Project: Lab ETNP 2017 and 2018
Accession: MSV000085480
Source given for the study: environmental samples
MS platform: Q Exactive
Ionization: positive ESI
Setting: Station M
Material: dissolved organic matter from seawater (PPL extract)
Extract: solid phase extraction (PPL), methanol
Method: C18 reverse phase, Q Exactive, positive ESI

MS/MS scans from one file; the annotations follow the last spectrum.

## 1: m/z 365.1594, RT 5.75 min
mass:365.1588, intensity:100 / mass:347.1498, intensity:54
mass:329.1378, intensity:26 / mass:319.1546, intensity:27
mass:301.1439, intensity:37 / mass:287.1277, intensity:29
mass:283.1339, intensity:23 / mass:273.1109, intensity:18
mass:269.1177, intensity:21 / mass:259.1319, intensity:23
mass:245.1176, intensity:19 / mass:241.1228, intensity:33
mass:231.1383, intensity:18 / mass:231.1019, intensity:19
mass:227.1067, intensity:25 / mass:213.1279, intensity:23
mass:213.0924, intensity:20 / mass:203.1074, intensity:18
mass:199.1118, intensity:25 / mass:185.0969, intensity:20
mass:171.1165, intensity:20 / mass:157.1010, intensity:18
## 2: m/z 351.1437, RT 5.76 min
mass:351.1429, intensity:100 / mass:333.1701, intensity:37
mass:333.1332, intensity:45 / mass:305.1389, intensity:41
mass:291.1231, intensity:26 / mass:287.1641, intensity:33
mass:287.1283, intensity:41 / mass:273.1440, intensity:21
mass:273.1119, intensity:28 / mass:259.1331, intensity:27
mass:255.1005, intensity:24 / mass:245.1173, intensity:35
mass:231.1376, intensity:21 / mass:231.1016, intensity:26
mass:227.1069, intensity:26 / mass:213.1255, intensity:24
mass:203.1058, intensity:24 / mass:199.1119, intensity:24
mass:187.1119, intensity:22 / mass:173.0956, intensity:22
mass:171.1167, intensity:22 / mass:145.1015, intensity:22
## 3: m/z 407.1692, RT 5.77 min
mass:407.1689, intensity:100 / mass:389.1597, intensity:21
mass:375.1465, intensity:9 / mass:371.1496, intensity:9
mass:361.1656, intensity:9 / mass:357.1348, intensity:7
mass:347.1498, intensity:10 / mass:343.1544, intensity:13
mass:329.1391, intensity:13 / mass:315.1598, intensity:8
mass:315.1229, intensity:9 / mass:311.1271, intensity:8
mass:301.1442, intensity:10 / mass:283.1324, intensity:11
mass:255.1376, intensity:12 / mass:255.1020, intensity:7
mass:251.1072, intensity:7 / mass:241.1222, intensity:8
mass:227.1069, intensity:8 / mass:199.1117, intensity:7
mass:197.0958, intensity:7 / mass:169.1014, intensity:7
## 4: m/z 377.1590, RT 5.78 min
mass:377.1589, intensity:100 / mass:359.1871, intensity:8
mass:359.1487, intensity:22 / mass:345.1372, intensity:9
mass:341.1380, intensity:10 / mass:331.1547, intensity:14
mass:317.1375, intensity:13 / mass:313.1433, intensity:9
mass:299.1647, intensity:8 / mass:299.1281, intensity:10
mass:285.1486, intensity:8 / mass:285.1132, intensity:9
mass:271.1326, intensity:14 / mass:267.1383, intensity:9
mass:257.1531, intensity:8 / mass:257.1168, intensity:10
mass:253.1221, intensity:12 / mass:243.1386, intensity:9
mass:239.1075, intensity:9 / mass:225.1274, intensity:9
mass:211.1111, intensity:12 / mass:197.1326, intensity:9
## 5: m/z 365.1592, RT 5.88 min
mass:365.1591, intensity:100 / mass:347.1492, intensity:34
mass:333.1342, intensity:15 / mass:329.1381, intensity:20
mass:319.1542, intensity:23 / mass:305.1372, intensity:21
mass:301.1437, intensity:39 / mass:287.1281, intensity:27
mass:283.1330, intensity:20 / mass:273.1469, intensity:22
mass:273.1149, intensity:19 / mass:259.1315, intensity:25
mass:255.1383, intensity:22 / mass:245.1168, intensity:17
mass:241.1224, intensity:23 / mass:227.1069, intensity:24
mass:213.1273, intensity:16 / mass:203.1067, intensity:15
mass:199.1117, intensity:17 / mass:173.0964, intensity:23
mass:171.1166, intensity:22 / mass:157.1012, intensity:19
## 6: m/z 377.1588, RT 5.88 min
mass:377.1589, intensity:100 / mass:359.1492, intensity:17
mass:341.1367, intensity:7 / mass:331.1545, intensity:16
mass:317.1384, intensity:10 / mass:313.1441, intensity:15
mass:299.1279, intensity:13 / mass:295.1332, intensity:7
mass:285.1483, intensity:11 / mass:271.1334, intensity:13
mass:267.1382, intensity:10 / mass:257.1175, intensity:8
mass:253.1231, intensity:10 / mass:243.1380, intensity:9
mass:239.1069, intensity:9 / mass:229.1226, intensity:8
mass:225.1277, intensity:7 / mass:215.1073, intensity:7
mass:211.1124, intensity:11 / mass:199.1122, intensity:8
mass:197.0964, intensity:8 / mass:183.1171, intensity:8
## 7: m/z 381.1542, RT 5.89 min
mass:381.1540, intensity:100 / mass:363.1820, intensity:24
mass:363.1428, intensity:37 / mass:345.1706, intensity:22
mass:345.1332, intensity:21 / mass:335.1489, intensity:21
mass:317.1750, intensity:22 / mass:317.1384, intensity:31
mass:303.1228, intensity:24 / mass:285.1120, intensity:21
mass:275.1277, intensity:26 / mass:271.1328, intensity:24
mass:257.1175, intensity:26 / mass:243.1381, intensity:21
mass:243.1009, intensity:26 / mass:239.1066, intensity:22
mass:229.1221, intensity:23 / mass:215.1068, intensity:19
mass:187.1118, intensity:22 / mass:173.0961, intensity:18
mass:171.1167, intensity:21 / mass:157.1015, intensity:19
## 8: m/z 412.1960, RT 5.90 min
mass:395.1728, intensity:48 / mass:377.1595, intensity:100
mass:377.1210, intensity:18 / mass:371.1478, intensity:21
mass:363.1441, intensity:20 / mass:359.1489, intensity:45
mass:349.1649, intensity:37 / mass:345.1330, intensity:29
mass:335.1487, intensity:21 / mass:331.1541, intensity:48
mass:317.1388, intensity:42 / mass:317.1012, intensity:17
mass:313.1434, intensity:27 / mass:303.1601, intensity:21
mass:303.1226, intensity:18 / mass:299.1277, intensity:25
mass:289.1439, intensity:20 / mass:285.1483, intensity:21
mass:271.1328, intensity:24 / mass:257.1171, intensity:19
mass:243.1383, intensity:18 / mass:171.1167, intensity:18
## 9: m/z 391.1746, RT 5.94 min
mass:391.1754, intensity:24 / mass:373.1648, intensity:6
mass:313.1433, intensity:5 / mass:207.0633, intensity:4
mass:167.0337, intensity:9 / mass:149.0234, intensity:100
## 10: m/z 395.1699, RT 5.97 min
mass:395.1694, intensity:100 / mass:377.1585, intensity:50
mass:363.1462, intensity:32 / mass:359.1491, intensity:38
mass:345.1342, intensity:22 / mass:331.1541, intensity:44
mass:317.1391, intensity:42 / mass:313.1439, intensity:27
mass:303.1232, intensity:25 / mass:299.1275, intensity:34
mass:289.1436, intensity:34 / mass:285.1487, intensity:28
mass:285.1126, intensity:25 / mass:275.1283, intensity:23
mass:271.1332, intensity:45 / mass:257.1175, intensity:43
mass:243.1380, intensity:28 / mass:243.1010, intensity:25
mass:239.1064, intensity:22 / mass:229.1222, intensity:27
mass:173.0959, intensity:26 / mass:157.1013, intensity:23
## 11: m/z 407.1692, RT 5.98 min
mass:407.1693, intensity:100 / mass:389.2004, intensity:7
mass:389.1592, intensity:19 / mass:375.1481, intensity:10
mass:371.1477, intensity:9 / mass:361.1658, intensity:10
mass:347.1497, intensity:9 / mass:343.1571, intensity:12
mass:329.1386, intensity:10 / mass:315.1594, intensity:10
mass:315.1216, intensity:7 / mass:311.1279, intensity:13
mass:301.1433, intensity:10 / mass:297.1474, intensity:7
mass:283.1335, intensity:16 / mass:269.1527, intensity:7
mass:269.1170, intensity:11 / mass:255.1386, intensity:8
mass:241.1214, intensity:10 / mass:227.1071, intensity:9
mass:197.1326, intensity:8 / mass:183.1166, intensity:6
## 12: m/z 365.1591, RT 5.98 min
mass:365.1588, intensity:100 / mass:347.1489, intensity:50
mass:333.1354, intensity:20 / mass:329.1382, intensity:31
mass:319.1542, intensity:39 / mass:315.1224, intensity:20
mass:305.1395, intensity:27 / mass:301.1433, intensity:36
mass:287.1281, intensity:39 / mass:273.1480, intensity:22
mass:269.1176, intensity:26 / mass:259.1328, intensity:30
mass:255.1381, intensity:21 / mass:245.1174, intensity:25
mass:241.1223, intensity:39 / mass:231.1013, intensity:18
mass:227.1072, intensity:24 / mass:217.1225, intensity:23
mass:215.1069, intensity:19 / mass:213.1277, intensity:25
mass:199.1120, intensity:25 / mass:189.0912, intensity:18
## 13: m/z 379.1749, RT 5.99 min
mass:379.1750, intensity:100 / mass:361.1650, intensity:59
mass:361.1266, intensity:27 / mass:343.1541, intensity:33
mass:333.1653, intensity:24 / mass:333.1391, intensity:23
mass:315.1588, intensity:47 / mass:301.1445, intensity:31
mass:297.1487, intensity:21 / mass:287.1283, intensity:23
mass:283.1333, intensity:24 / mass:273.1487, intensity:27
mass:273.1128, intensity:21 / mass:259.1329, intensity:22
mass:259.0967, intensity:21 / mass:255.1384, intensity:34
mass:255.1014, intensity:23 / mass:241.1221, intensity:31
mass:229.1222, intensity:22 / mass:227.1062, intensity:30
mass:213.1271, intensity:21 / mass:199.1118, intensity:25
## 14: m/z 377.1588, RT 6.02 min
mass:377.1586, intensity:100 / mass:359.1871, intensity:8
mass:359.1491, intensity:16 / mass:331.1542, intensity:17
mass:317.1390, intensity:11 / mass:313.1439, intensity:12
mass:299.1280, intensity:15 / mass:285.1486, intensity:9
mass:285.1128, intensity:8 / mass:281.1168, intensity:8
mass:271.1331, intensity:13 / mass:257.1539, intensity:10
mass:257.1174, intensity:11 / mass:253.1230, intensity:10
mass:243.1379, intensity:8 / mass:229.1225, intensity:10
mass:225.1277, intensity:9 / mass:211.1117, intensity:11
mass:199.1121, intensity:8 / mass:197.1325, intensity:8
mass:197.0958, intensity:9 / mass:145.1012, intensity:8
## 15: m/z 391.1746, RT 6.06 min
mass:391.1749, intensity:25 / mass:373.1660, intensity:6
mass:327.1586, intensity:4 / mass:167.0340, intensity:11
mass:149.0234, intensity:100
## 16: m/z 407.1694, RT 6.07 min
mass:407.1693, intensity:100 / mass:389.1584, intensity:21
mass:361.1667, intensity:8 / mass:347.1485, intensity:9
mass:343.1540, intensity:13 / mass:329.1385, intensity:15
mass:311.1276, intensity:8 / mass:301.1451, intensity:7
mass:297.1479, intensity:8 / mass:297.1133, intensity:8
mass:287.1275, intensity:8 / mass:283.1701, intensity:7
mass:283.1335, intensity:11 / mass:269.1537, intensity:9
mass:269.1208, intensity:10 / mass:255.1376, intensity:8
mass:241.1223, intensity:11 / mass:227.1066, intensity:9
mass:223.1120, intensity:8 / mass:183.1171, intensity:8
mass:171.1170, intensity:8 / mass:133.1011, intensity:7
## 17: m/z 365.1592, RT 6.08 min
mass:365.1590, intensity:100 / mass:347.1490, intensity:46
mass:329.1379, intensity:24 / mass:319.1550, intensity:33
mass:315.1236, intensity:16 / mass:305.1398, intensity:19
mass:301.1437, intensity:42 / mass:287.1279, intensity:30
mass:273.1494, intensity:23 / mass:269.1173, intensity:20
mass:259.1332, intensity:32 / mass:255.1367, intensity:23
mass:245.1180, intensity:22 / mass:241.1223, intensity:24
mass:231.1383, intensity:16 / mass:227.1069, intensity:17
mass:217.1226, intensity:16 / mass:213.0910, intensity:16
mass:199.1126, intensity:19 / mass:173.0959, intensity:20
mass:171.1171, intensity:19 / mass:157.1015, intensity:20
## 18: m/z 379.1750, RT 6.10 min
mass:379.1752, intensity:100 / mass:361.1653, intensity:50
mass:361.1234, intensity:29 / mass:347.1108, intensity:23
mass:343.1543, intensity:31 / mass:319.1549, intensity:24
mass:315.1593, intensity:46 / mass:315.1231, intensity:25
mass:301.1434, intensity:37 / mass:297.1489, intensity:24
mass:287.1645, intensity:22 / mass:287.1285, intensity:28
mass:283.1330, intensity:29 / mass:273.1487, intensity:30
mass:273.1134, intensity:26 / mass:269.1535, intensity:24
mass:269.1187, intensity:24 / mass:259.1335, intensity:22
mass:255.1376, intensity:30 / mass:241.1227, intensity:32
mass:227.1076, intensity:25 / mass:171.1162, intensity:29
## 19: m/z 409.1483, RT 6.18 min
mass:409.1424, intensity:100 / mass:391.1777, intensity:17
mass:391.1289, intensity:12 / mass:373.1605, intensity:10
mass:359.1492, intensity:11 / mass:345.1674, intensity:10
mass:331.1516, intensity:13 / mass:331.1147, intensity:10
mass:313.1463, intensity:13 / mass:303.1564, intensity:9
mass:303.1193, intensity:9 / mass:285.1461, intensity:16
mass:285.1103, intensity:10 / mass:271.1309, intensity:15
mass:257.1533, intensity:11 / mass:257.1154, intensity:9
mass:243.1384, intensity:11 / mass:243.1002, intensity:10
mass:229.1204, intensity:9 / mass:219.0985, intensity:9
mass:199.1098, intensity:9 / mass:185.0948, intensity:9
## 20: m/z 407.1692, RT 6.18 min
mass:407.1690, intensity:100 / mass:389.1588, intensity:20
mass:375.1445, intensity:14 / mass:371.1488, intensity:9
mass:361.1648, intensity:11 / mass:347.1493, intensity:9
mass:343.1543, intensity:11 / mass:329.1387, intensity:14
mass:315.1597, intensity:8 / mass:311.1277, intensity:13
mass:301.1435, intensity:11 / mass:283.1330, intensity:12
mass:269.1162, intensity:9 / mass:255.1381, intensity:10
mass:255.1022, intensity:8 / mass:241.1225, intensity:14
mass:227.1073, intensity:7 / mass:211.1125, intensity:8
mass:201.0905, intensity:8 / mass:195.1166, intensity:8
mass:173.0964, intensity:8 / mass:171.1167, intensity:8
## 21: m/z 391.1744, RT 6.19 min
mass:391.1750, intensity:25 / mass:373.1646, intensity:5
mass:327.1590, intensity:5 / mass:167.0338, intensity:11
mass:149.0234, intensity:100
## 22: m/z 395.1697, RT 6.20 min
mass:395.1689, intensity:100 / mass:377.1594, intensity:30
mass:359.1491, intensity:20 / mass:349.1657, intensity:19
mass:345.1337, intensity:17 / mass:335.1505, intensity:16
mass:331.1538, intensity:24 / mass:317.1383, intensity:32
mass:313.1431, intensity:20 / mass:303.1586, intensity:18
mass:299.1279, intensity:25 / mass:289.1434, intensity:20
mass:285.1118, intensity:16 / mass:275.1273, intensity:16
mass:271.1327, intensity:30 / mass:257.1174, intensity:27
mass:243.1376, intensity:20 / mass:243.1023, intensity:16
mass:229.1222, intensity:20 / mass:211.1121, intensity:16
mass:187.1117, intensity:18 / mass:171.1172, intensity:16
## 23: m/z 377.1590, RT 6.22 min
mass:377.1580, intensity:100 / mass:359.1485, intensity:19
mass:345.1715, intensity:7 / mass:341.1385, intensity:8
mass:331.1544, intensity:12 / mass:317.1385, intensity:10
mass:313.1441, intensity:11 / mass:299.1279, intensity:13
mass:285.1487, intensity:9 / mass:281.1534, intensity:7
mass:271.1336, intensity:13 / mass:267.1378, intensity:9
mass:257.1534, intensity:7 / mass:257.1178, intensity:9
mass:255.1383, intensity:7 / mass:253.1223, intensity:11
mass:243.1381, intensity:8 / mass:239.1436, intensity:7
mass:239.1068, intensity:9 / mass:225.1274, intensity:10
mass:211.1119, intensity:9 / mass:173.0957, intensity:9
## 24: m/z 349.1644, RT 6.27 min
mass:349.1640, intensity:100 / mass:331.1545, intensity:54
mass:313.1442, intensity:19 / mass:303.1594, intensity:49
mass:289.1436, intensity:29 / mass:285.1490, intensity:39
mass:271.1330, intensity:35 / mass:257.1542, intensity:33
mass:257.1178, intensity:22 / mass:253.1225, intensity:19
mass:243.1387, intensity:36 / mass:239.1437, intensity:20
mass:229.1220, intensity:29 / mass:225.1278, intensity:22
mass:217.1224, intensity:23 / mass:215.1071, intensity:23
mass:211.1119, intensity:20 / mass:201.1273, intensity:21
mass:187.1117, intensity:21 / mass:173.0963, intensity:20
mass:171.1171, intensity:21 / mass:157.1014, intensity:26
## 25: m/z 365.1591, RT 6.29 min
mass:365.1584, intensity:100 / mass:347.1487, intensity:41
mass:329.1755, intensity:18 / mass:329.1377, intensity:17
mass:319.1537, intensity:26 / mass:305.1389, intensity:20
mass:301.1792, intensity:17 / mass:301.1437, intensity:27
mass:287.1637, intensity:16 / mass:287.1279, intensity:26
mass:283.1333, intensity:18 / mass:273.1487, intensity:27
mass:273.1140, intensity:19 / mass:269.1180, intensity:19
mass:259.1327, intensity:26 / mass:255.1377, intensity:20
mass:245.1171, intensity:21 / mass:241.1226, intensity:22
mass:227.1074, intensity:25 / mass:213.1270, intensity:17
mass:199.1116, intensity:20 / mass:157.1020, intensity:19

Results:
1 (365.1594): Ion C19H25O7+, likely [M+H]+ of C19H24O7; structure open.
Annotated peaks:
  157.1010 C12H13+
  171.1165 C13H15+ loss of C6H10O7
  185.0969 C13H13O+ loss of C6H12O6
  199.1118 C14H15O+ loss of C5H10O6
  203.1074 C13H15O2+ loss of C6H10O5
  213.1279 C15H17O+ loss of C4H8O6
  227.1067 C15H15O2+ loss of C4H10O5
  231.1019 C14H15O3+ loss of C5H10O4
  231.1383 C15H19O2+ loss of C4H6O5
  241.1228 C16H17O2+ loss of C3H8O5
  245.1176 C15H17O3+ loss of C4H8O4
  269.1177 C17H17O3+ loss of C2H8O4
  287.1277 C17H19O4+ loss of C2H6O3
  301.1439 C18H21O4+ loss of CH2O2 + H2O
  319.1546 C18H23O5+ loss of CH2O2
  329.1378 C19H21O5+ loss of 2 H2O
  347.1498 C19H23O6+ loss of H2O
  365.1588 C19H25O7+ precursor
2 (351.1437): Ion C18H23O7+, likely [M+H]+ of C18H22O7; structure open. Estimated probability 0.87.
Annotated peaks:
  145.1015 C11H13+
  171.1167 C13H15+ loss of C5H8O7
  173.0956 C12H13O+ loss of C6H10O6
  187.1119 C13H15O+ loss of C5H8O6
  199.1119 C14H15O+ loss of C4H8O6
  203.1058 C13H15O2+ loss of C5H8O5
  227.1069 C15H15O2+ loss of C3H8O5
  231.1016 C14H15O3+ loss of C4H8O4
  231.1376 C15H19O2+ loss of C3H4O5
  245.1173 C15H17O3+ loss of C3H6O4
  259.1331 C16H19O3+ loss of C2H4O4
  273.1119 C16H17O4+ loss of C2H6O3
  287.1283 C17H19O4+ loss of CH2O2 + H2O
  291.1231 C16H19O5+ loss of C2H4O2
  305.1389 C17H21O5+ loss of CH2O2
  333.1332 C18H21O6+ loss of H2O
  351.1429 C18H23O7+ precursor
3 (407.1692): Ion C21H27O8+, likely [M+H]+ of C21H26O8; structure open.
Annotated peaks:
  169.1014 C13H13+
  197.0958 C14H13O+
  199.1117 C14H15O+
  227.1069 C15H15O2+ loss of C6H12O6
  241.1222 C16H17O2+ loss of C5H10O6
  255.1020 C16H15O3+ loss of C5H12O5
  255.1376 C17H19O2+ loss of C4H8O6
  283.1324 C18H19O3+ loss of C3H8O5
  301.1442 C18H21O4+ loss of C3H6O4
  311.1271 C19H19O4+ loss of C2H8O4
  315.1229 C18H19O5+ loss of C3H8O3
  315.1598 C19H23O4+ loss of C2H4O4
  329.1391 C19H21O5+ loss of C2H6O3
  343.1544 C20H23O5+ loss of CH2O2 + H2O
  347.1498 C19H23O6+ loss of C2H4O2
  361.1656 C20H25O6+ loss of CH2O2
  371.1496 C21H23O6+ loss of 2 H2O
  389.1597 C21H25O7+ loss of H2O
  407.1689 C21H27O8+ precursor
4 (377.1590): Composition C20H25O7+; not identified further.
Annotated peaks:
  197.1326 C15H17+ loss of C5H8O7
  211.1111 C15H15O+ loss of C5H10O6
  225.1274 C16H17O+ loss of C4H8O6
  239.1075 C16H15O2+ loss of C4H10O5
  243.1386 C16H19O2+ loss of C4H6O5
  253.1221 C17H17O2+ loss of C3H8O5
  257.1168 C16H17O3+ loss of C4H8O4
  257.1531 C17H21O2+ loss of C3H4O5
  267.1383 C18H19O2+ loss of C2H6O5
  271.1326 C17H19O3+ loss of C3H6O4
  285.1132 C17H17O4+ loss of C3H8O3
  285.1486 C18H21O3+ loss of C2H4O4
  299.1281 C18H19O4+ loss of C2H6O3
  299.1647 C19H23O3+ loss of CH2O4
  313.1433 C19H21O4+ loss of CH2O2 + H2O
  317.1375 C18H21O5+ loss of C2H4O2
  331.1547 C19H23O5+ loss of CH2O2
  341.1380 C20H21O5+ loss of 2 H2O
  359.1487 C20H23O6+ loss of H2O
  377.1589 C20H25O7+ precursor
5 (365.1592): Ion C19H25O7+, likely [M+H]+ of C19H24O7; structure open. Estimated probability 0.88.
Annotated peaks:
  157.1012 C12H13+
  171.1166 C13H15+ loss of C6H10O7
  173.0964 C12H13O+ loss of C7H12O6
  199.1117 C14H15O+ loss of C5H10O6
  203.1067 C13H15O2+ loss of C6H10O5
  213.1273 C15H17O+ loss of C4H8O6
  227.1069 C15H15O2+ loss of C4H10O5
  241.1224 C16H17O2+ loss of C3H8O5
  245.1168 C15H17O3+ loss of C4H8O4
  255.1383 C17H19O2+ loss of C2H6O5
  283.1330 C18H19O3+ loss of CH6O4
  287.1281 C17H19O4+ loss of C2H6O3
  301.1437 C18H21O4+ loss of CH2O2 + H2O
  319.1542 C18H23O5+ loss of CH2O2
  329.1381 C19H21O5+ loss of 2 H2O
  333.1342 C18H21O6+ loss of CH4O
  347.1492 C19H23O6+ loss of H2O
  365.1591 C19H25O7+ precursor
6 (377.1588): Composition C20H25O7+; not identified further.
Annotated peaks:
  183.1171 C14H15+ loss of C6H10O7
  197.0964 C14H13O+ loss of C6H12O6
  199.1122 C14H15O+ loss of C6H10O6
  211.1124 C15H15O+ loss of C5H10O6
  215.1073 C14H15O2+ loss of C6H10O5
  225.1277 C16H17O+ loss of C4H8O6
  229.1226 C15H17O2+ loss of C5H8O5
  239.1069 C16H15O2+ loss of C4H10O5
  243.1380 C16H19O2+ loss of C4H6O5
  253.1231 C17H17O2+ loss of C3H8O5
  257.1175 C16H17O3+ loss of C4H8O4
  267.1382 C18H19O2+ loss of C2H6O5
  271.1334 C17H19O3+ loss of C3H6O4
  285.1483 C18H21O3+ loss of C2H4O4
  295.1332 C19H19O3+ loss of CH6O4
  299.1279 C18H19O4+ loss of C2H6O3
  313.1441 C19H21O4+ loss of CH2O2 + H2O
  317.1384 C18H21O5+ loss of C2H4O2
  331.1545 C19H23O5+ loss of CH2O2
  359.1492 C20H23O6+ loss of H2O
  377.1589 C20H25O7+ precursor
7 (381.1542): Ion C19H25O8+, likely [M+H]+ of C19H24O8; structure open.
Annotated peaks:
  157.1015 C12H13+
  171.1167 C13H15+
  173.0961 C12H13O+
  187.1118 C13H15O+ loss of C6H10O7
  215.1068 C14H15O2+ loss of C5H10O6
  229.1221 C15H17O2+ loss of C4H8O6
  239.1066 C16H15O2+ loss of C3H10O6
  243.1009 C15H15O3+ loss of C4H10O5
  243.1381 C16H19O2+ loss of C3H6O6
  257.1175 C16H17O3+ loss of C3H8O5
  271.1328 C17H19O3+ loss of C2H6O5
  275.1277 C16H19O4+ loss of C3H6O4
  285.1120 C17H17O4+ loss of C2H8O4
  303.1228 C17H19O5+ loss of C2H6O3
  317.1384 C18H21O5+ loss of CH2O2 + H2O
  335.1489 C18H23O6+ loss of CH2O2
  345.1332 C19H21O6+ loss of 2 H2O
  363.1428 C19H23O7+ loss of H2O
  381.1540 C19H25O8+ precursor
8 (412.1960): Ion C20H30NO8+, likely [M+NH4]+ of C20H26O8; structure open. Estimated probability 0.96.
Annotated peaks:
  171.1167 C13H15+
  243.1383 C16H19O2+ loss of C4H11NO6
  271.1328 C17H19O3+ loss of C3H11NO5
  285.1483 C18H21O3+ loss of C2H9NO5
  289.1439 C17H21O4+ loss of C3H9NO4
  299.1277 C18H19O4+ loss of C2H11NO4
  303.1226 C17H19O5+ loss of C3H11NO3
  303.1601 C18H23O4+ loss of C2H7NO4
  313.1434 C19H21O4+ loss of CH9NO4
  317.1012 C17H17O6+ loss of C3H13NO2
  317.1388 C18H21O5+ loss of C2H9NO3
  331.1541 C19H23O5+ loss of CH7NO3
  335.1487 C18H23O6+ loss of C2H7NO2
  345.1330 C19H21O6+ loss of CH9NO2
  349.1649 C19H25O6+ loss of CH5NO2
  359.1489 C20H23O6+ loss of 2 H2O + NH3
  363.1441 C19H23O7+ loss of CH7NO
  377.1595 C20H25O7+ loss of H2O + NH3
9 (391.1746): Composition C21H27O7+; not identified further. Estimated probability 1.00.
Annotated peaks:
  149.0234 C8H5O3+
  167.0337 C8H7O4+
  313.1433 C19H21O4+ loss of C2H6O3
  373.1648 C21H25O6+ loss of H2O
  391.1754 C21H27O7+ precursor
10 (395.1699): Ion C20H27O8+, likely [M+H]+ of C20H26O8; structure open. Estimated probability 0.97.
Annotated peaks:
  157.1013 C12H13+
  173.0959 C12H13O+
  229.1222 C15H17O2+ loss of C5H10O6
  243.1010 C15H15O3+ loss of C5H12O5
  243.1380 C16H19O2+ loss of C4H8O6
  257.1175 C16H17O3+ loss of C4H10O5
  271.1332 C17H19O3+ loss of C3H8O5
  275.1283 C16H19O4+ loss of C4H8O4
  285.1126 C17H17O4+ loss of C3H10O4
  285.1487 C18H21O3+ loss of C2H6O5
  289.1436 C17H21O4+ loss of C3H6O4
  299.1275 C18H19O4+ loss of C2H8O4
  303.1232 C17H19O5+ loss of C3H8O3
  313.1439 C19H21O4+ loss of CH6O4
  317.1391 C18H21O5+ loss of C2H6O3
  331.1541 C19H23O5+ loss of CH2O2 + H2O
  345.1342 C19H21O6+ loss of CH6O2
  359.1491 C20H23O6+ loss of 2 H2O
  377.1585 C20H25O7+ loss of H2O
  395.1694 C20H27O8+ precursor
11 (407.1692): Composition C21H27O8+; not identified further.
Annotated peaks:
  183.1166 C14H15+
  197.1326 C15H17+
  227.1071 C15H15O2+ loss of C6H12O6
  241.1214 C16H17O2+ loss of C5H10O6
  255.1386 C17H19O2+ loss of C4H8O6
  269.1170 C17H17O3+ loss of C4H10O5
  269.1527 C18H21O2+ loss of C3H6O6
  283.1335 C18H19O3+ loss of C3H8O5
  301.1433 C18H21O4+ loss of C3H6O4
  311.1279 C19H19O4+ loss of C2H8O4
  315.1594 C19H23O4+ loss of C2H4O4
  329.1386 C19H21O5+ loss of C2H6O3
  347.1497 C19H23O6+ loss of C2H4O2
  361.1658 C20H25O6+ loss of CH2O2
  389.1592 C21H25O7+ loss of H2O
  407.1693 C21H27O8+ precursor
12 (365.1591): Ion C19H25O7+, likely [M+H]+ of C19H24O7; structure open.
Annotated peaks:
  189.0912 C12H13O2+ loss of C7H12O5
  199.1120 C14H15O+ loss of C5H10O6
  213.1277 C15H17O+ loss of C4H8O6
  215.1069 C14H15O2+ loss of C5H10O5
  217.1225 C14H17O2+ loss of C5H8O5
  227.1072 C15H15O2+ loss of C4H10O5
  231.1013 C14H15O3+ loss of C5H10O4
  241.1223 C16H17O2+ loss of C3H8O5
  245.1174 C15H17O3+ loss of C4H8O4
  255.1381 C17H19O2+ loss of C2H6O5
  259.1328 C16H19O3+ loss of C3H6O4
  269.1176 C17H17O3+ loss of C2H8O4
  273.1480 C17H21O3+ loss of C2H4O4
  287.1281 C17H19O4+ loss of C2H6O3
  301.1433 C18H21O4+ loss of CH2O2 + H2O
  315.1224 C18H19O5+ loss of CH6O2
  319.1542 C18H23O5+ loss of CH2O2
  329.1382 C19H21O5+ loss of 2 H2O
  347.1489 C19H23O6+ loss of H2O
  365.1588 C19H25O7+ precursor
13 (379.1749): Ion C20H27O7+, likely [M+H]+ of C20H26O7; structure open. Estimated probability 0.94.
Annotated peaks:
  199.1118 C14H15O+ loss of C6H12O6
  213.1271 C15H17O+ loss of C5H10O6
  227.1062 C15H15O2+ loss of C5H12O5
  229.1222 C15H17O2+ loss of C5H10O5
  241.1221 C16H17O2+ loss of C4H10O5
  255.1384 C17H19O2+ loss of C3H8O5
  259.0967 C15H15O4+ loss of C5H12O3
  259.1329 C16H19O3+ loss of C4H8O4
  273.1128 C16H17O4+ loss of C4H10O3
  273.1487 C17H21O3+ loss of C3H6O4
  283.1333 C18H19O3+ loss of C2H8O4
  287.1283 C17H19O4+ loss of C3H8O3
  297.1487 C19H21O3+ loss of CH6O4
  315.1588 C19H23O4+ loss of CH2O2 + H2O
  343.1541 C20H23O5+ loss of 2 H2O
  361.1650 C20H25O6+ loss of H2O
  379.1750 C20H27O7+ precursor
14 (377.1588): Composition C20H25O7+; not identified further.
Annotated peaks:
  145.1012 C11H13+
  197.0958 C14H13O+ loss of C6H12O6
  197.1325 C15H17+ loss of C5H8O7
  199.1121 C14H15O+ loss of C6H10O6
  211.1117 C15H15O+ loss of C5H10O6
  225.1277 C16H17O+ loss of C4H8O6
  229.1225 C15H17O2+ loss of C5H8O5
  243.1379 C16H19O2+ loss of C4H6O5
  253.1230 C17H17O2+ loss of C3H8O5
  257.1174 C16H17O3+ loss of C4H8O4
  257.1539 C17H21O2+ loss of C3H4O5
  271.1331 C17H19O3+ loss of C3H6O4
  281.1168 C18H17O3+ loss of C2H8O4
  285.1128 C17H17O4+ loss of C3H8O3
  285.1486 C18H21O3+ loss of C2H4O4
  299.1280 C18H19O4+ loss of C2H6O3
  313.1439 C19H21O4+ loss of CH2O2 + H2O
  317.1390 C18H21O5+ loss of C2H4O2
  331.1542 C19H23O5+ loss of CH2O2
  359.1491 C20H23O6+ loss of H2O
  377.1586 C20H25O7+ precursor
15 (391.1746): Composition C21H27O7+; not identified further. Estimated probability 1.00.
Annotated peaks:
  149.0234 C8H5O3+
  167.0340 C8H7O4+
  327.1586 C20H23O4+ loss of CH2O2 + H2O
  391.1749 C21H27O7+ precursor
16 (407.1694): Ion C21H27O8+, likely [M+H]+ of C21H26O8; structure open. Estimated probability 0.85.
Annotated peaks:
  133.1011 C10H13+
  171.1170 C13H15+
  183.1171 C14H15+
  223.1120 C16H15O+ loss of C5H12O7
  227.1066 C15H15O2+ loss of C6H12O6
  241.1223 C16H17O2+ loss of C5H10O6
  255.1376 C17H19O2+ loss of C4H8O6
  269.1537 C18H21O2+ loss of C3H6O6
  283.1335 C18H19O3+ loss of C3H8O5
  283.1701 C19H23O2+ loss of C2H4O6
  287.1275 C17H19O4+ loss of C4H8O4
  297.1479 C19H21O3+ loss of C2H6O5
  311.1276 C19H19O4+ loss of C2H8O4
  329.1385 C19H21O5+ loss of C2H6O3
  343.1540 C20H23O5+ loss of CH2O2 + H2O
  347.1485 C19H23O6+ loss of C2H4O2
  389.1584 C21H25O7+ loss of H2O
  407.1693 C21H27O8+ precursor
17 (365.1592): Ion C19H25O7+, likely [M+H]+ of C19H24O7; structure open. Estimated probability 0.87.
Annotated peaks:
  157.1015 C12H13+
  171.1171 C13H15+ loss of C6H10O7
  173.0959 C12H13O+ loss of C7H12O6
  199.1126 C14H15O+ loss of C5H10O6
  213.0910 C14H13O2+ loss of C5H12O5
  217.1226 C14H17O2+ loss of C5H8O5
  227.1069 C15H15O2+ loss of C4H10O5
  231.1383 C15H19O2+ loss of C4H6O5
  241.1223 C16H17O2+ loss of C3H8O5
  245.1180 C15H17O3+ loss of C4H8O4
  259.1332 C16H19O3+ loss of C3H6O4
  269.1173 C17H17O3+ loss of C2H8O4
  273.1494 C17H21O3+ loss of C2H4O4
  287.1279 C17H19O4+ loss of C2H6O3
  301.1437 C18H21O4+ loss of CH2O2 + H2O
  315.1236 C18H19O5+ loss of CH6O2
  319.1550 C18H23O5+ loss of CH2O2
  329.1379 C19H21O5+ loss of 2 H2O
  347.1490 C19H23O6+ loss of H2O
  365.1590 C19H25O7+ precursor
18 (379.1750): Ion C20H27O7+, likely [M+H]+ of C20H26O7; structure open. Estimated probability 0.96.
Annotated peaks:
  171.1162 C13H15+
  227.1076 C15H15O2+ loss of C5H12O5
  241.1227 C16H17O2+ loss of C4H10O5
  255.1376 C17H19O2+ loss of C3H8O5
  259.1335 C16H19O3+ loss of C4H8O4
  269.1535 C18H21O2+ loss of C2H6O5
  273.1487 C17H21O3+ loss of C3H6O4
  283.1330 C18H19O3+ loss of C2H8O4
  287.1285 C17H19O4+ loss of C3H8O3
  287.1645 C18H23O3+ loss of C2H4O4
  297.1489 C19H21O3+ loss of CH6O4
  301.1434 C18H21O4+ loss of C2H6O3
  315.1231 C18H19O5+ loss of C2H8O2
  315.1593 C19H23O4+ loss of CH2O2 + H2O
  319.1549 C18H23O5+ loss of C2H4O2
  343.1543 C20H23O5+ loss of 2 H2O
  361.1653 C20H25O6+ loss of H2O
  379.1752 C20H27O7+ precursor
19 (409.1483): No annotation.
20 (407.1692): Ion C21H27O8+, likely [M+H]+ of C21H26O8; structure open.
Annotated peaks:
  171.1167 C13H15+
  173.0964 C12H13O+
  195.1166 C15H15+
  201.0905 C13H13O2+
  211.1125 C15H15O+ loss of C6H12O7
  227.1073 C15H15O2+ loss of C6H12O6
  241.1225 C16H17O2+ loss of C5H10O6
  255.1022 C16H15O3+ loss of C5H12O5
  255.1381 C17H19O2+ loss of C4H8O6
  283.1330 C18H19O3+ loss of C3H8O5
  301.1435 C18H21O4+ loss of C3H6O4
  311.1277 C19H19O4+ loss of C2H8O4
  315.1597 C19H23O4+ loss of C2H4O4
  329.1387 C19H21O5+ loss of C2H6O3
  343.1543 C20H23O5+ loss of CH2O2 + H2O
  347.1493 C19H23O6+ loss of C2H4O2
  361.1648 C20H25O6+ loss of CH2O2
  371.1488 C21H23O6+ loss of 2 H2O
  375.1445 C20H23O7+ loss of CH4O
  389.1588 C21H25O7+ loss of H2O
  407.1690 C21H27O8+ precursor
21 (391.1744): Composition C21H27O7+; not identified further. Estimated probability 1.00.
Annotated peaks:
  149.0234 C8H5O3+
  167.0338 C8H7O4+
  327.1590 C20H23O4+ loss of CH2O2 + H2O
  373.1646 C21H25O6+ loss of H2O
  391.1750 C21H27O7+ precursor
22 (395.1697): Ion C20H27O8+, likely [M+H]+ of C20H26O8; structure open. Estimated probability 0.95.
Annotated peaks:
  171.1172 C13H15+
  187.1117 C13H15O+
  211.1121 C15H15O+ loss of C5H12O7
  229.1222 C15H17O2+ loss of C5H10O6
  243.1023 C15H15O3+ loss of C5H12O5
  243.1376 C16H19O2+ loss of C4H8O6
  257.1174 C16H17O3+ loss of C4H10O5
  271.1327 C17H19O3+ loss of C3H8O5
  275.1273 C16H19O4+ loss of C4H8O4
  285.1118 C17H17O4+ loss of C3H10O4
  289.1434 C17H21O4+ loss of C3H6O4
  299.1279 C18H19O4+ loss of C2H8O4
  303.1586 C18H23O4+ loss of C2H4O4
  313.1431 C19H21O4+ loss of CH6O4
  317.1383 C18H21O5+ loss of C2H6O3
  331.1538 C19H23O5+ loss of CH2O2 + H2O
  345.1337 C19H21O6+ loss of CH6O2
  349.1657 C19H25O6+ loss of CH2O2
  359.1491 C20H23O6+ loss of 2 H2O
  377.1594 C20H25O7+ loss of H2O
  395.1689 C20H27O8+ precursor
23 (377.1590): Composition C20H25O7+; not identified further.
Annotated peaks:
  173.0957 C12H13O+
  211.1119 C15H15O+ loss of C5H10O6
  225.1274 C16H17O+ loss of C4H8O6
  239.1068 C16H15O2+ loss of C4H10O5
  239.1436 C17H19O+ loss of C3H6O6
  243.1381 C16H19O2+ loss of C4H6O5
  253.1223 C17H17O2+ loss of C3H8O5
  255.1383 C17H19O2+ loss of C3H6O5
  257.1178 C16H17O3+ loss of C4H8O4
  257.1534 C17H21O2+ loss of C3H4O5
  267.1378 C18H19O2+ loss of C2H6O5
  271.1336 C17H19O3+ loss of C3H6O4
  281.1534 C19H21O2+ loss of CH4O5
  285.1487 C18H21O3+ loss of C2H4O4
  299.1279 C18H19O4+ loss of C2H6O3
  313.1441 C19H21O4+ loss of CH2O2 + H2O
  317.1385 C18H21O5+ loss of C2H4O2
  331.1544 C19H23O5+ loss of CH2O2
  341.1385 C20H21O5+ loss of 2 H2O
  359.1485 C20H23O6+ loss of H2O
  377.1580 C20H25O7+ precursor
24 (349.1644): Composition C19H25O6+; not identified further. Estimated probability 1.00.
Annotated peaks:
  157.1014 C12H13+ loss of C7H12O6
  171.1171 C13H15+ loss of C6H10O6
  173.0963 C12H13O+ loss of C7H12O5
  187.1117 C13H15O+ loss of C6H10O5
  201.1273 C14H17O+ loss of C5H8O5
  211.1119 C15H15O+ loss of C4H10O5
  215.1071 C14H15O2+ loss of C5H10O4
  217.1224 C14H17O2+ loss of C5H8O4
  225.1278 C16H17O+ loss of C3H8O5
  229.1220 C15H17O2+ loss of C4H8O4
  239.1437 C17H19O+ loss of C2H6O5
  243.1387 C16H19O2+ loss of C3H6O4
  253.1225 C17H17O2+ loss of C2H8O4
  257.1178 C16H17O3+ loss of C3H8O3
  257.1542 C17H21O2+ loss of C2H4O4
  271.1330 C17H19O3+ loss of C2H6O3
  285.1490 C18H21O3+ loss of CH2O2 + H2O
  289.1436 C17H21O4+ loss of C2H4O2
  303.1594 C18H23O4+ loss of CH2O2
  313.1442 C19H21O4+ loss of 2 H2O
  331.1545 C19H23O5+ loss of H2O
  349.1640 C19H25O6+ precursor
25 (365.1591): Ion C19H25O7+, likely [M+H]+ of C19H24O7; structure open. Estimated probability 0.93.
Annotated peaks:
  157.1020 C12H13+
  199.1116 C14H15O+ loss of C5H10O6
  213.1270 C15H17O+ loss of C4H8O6
  227.1074 C15H15O2+ loss of C4H10O5
  241.1226 C16H17O2+ loss of C3H8O5
  245.1171 C15H17O3+ loss of C4H8O4
  255.1377 C17H19O2+ loss of C2H6O5
  259.1327 C16H19O3+ loss of C3H6O4
  269.1180 C17H17O3+ loss of C2H8O4
  273.1487 C17H21O3+ loss of C2H4O4
  283.1333 C18H19O3+ loss of CH6O4
  287.1279 C17H19O4+ loss of C2H6O3
  287.1637 C18H23O3+ loss of CH2O4
  301.1437 C18H21O4+ loss of CH2O2 + H2O
  305.1389 C17H21O5+ loss of C2H4O2
  319.1537 C18H23O5+ loss of CH2O2
  329.1377 C19H21O5+ loss of 2 H2O
  347.1487 C19H23O6+ loss of H2O
  365.1584 C19H25O7+ precursor
